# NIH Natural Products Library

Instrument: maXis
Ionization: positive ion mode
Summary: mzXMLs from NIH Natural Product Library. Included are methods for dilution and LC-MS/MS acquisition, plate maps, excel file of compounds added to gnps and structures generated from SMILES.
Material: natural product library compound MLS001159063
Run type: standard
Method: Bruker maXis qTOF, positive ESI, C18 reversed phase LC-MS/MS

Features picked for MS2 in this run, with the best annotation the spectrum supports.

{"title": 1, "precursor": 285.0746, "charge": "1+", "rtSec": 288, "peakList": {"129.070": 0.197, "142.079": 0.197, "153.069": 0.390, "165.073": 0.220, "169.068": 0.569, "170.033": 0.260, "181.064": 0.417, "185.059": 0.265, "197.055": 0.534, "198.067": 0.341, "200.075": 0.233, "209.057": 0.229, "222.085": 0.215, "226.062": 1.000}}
Ion formula C16H13O5+; adduct and structure open. Estimated probability 0.97.
Assigned peaks: m/z 129.070 C10H9+ loss of C6H4O5; m/z 153.069 C12H9+ loss of C4H4O5; m/z 181.064 C13H9O+ loss of C3H4O4; m/z 185.059 C12H9O2+ loss of C4H4O3

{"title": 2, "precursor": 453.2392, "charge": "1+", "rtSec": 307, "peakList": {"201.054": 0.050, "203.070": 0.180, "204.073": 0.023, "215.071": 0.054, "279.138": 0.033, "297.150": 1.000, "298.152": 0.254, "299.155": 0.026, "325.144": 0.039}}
C26H32N2O5, [M+H]+, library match (level 2). SMILES Cc1c(CC(=O)N2CCC(C(N)=O)CC2)c(=O)oc2cc3c(cc12)CCC1(CCCCC1)O3.
Assigned peaks: m/z 201.054 C12H9O3+; m/z 203.070 C12H11O3+; m/z 215.071 C13H11O3+; m/z 297.150 C19H21O3+ from *Cc1c(C)c2cc3c(cc2oc1=O)OC1(CCCCC1)CC3; m/z 325.144 C20H21O4+ from *C(=O)Cc1c(C)c2cc3c(cc2oc1=O)OC1(CCCCC1)CC3

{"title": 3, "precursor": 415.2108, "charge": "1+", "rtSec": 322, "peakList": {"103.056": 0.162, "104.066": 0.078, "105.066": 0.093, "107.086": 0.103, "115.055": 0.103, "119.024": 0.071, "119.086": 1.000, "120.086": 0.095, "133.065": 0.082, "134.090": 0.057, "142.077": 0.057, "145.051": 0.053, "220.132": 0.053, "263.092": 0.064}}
[M+Na]+ of C22H32O6; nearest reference CC(=O)OCC(=CC(=O)O)CCC1C(C=O)=CC(O)C2C(C)(C)CCCC12C, or a close isomer.
Assigned peaks: m/z 103.056 C8H7+; m/z 107.086 C8H11+; m/z 115.055 C9H7+; m/z 119.086 C9H11+; m/z 133.065 C9H9O+

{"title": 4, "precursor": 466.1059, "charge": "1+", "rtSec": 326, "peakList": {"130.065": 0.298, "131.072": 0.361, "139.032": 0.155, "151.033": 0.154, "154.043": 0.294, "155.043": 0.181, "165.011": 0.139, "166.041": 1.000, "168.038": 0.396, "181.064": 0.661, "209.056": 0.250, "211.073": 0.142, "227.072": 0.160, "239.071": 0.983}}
C25H20ClNO6, [M+H]+: Cc1c(OCC(=O)NC(Cc2ccc(Cl)cc2)C(=O)O)ccc2c1oc(=O)c1ccccc12 or an isomer (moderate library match).
Assigned peaks: m/z 130.065 C9H8N+; m/z 131.072 C6H11O3+; m/z 139.032 C8H8Cl+; m/z 151.033 C9H8Cl+; m/z 154.043 C8H9ClN+; m/z 166.041 C9H9ClN+; m/z 227.072 C14H11O3+

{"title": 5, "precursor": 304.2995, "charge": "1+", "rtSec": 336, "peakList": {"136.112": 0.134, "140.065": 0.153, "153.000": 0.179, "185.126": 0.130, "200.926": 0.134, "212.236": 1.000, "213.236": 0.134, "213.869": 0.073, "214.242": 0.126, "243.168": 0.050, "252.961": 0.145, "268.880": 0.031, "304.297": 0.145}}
Ion formula C21H38N+; adduct and structure open. Estimated probability 0.95.
Assigned peaks: m/z 136.112 C9H14N+ loss of C12H24; m/z 212.236 C14H30N+ loss of C7H8

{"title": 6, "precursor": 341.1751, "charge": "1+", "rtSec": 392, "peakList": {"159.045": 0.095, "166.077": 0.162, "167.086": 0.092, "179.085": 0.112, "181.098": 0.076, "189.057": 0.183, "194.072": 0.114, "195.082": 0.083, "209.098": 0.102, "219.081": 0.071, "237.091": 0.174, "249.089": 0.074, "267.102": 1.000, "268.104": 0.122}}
Ion C21H25O4+, likely [M+H]+ of C21H24O4; structure open. Estimated probability 0.90.
Structure candidates for C21H24O4 [M+H]+, most likely first: COc1cc(CCc2ccccc2)c(C(=O)O)c(O)c1CC=C(C)C: 16%; none of these: 84%
Assigned peaks: m/z 159.045 C10H7O2+ loss of C11H18O2; m/z 167.086 C13H11+ loss of C8H14O4; m/z 179.085 C14H11+ loss of C7H14O4; m/z 189.057 C11H9O3+ loss of C10H16O; m/z 195.082 C14H11O+ loss of C7H14O3; m/z 209.098 C15H13O+ loss of C6H12O3; m/z 237.091 C16H13O2+ loss of C5H12O2; m/z 267.102 C17H15O3+ loss of C4H10O
